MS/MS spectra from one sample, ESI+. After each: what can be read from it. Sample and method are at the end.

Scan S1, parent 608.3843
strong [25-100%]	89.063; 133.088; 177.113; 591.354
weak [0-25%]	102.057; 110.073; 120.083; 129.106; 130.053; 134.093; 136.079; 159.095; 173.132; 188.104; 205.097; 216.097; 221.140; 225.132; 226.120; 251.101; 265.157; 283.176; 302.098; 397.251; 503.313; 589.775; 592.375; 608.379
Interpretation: Ion formula C26H58NO14+; adduct and structure open. Retention time: 3.4 min.
Peaks: 173.132 C13H17+ | 177.113 C8H17O4+ | 221.140 C10H21O5+ | 225.132 C9H21O6+ | 265.157 C19H21O+ | 283.176 C12H27O7+ | 591.354 C26H55O14+ loss of NH3 | 608.379 C26H58NO14+ precursor

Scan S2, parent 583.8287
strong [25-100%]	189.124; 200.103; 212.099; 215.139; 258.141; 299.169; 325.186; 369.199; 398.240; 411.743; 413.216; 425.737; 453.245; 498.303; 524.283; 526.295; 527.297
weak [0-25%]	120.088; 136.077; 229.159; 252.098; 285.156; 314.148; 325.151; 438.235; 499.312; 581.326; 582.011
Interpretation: No annotation. Retention time: 3.8 min.

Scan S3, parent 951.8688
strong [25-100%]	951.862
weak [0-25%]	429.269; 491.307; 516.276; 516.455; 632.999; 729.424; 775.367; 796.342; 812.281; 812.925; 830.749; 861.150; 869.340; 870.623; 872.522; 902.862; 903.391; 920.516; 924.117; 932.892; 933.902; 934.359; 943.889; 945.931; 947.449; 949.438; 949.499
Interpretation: Unassigned. Retention time: 3.8 min.

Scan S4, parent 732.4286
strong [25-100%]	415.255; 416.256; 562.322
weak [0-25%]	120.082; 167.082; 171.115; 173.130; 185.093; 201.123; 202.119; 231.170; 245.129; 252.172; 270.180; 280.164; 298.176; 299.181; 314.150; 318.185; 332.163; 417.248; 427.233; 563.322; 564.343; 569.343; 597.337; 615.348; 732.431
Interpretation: Likely formula C36H57N7O9 ([M+H]+, ion C36H58N7O9+). Retention time: 4.1 min.
Peaks: 120.082 C8H10N+ | 167.082 C8H11N2O2+ | 171.115 C13H15+ | 185.093 C8H13N2O3+ | 201.123 C9H17N2O3+ | 202.119 C8H16N3O3+ | 231.170 C11H23N2O3+ | 245.129 C14H17N2O2+ | 270.180 C13H24N3O3+ | 280.164 C14H22N3O3+ | 732.431 C36H58N7O9+ precursor

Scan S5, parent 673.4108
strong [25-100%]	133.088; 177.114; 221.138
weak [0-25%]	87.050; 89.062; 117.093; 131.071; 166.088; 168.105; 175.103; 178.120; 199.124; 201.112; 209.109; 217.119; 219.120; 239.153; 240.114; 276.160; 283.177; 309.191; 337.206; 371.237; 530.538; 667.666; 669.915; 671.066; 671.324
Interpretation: Unknown. Retention time: 4.6 min.

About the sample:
Organism or sample type: Homo sapiens
MS platform: maXis
Clinical group: cystic fibrosis
Method: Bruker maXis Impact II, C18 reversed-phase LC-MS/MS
Material: sputum
Extract: ethyl acetate and methanol
Data set: Longitudinal CF Sputum Samples
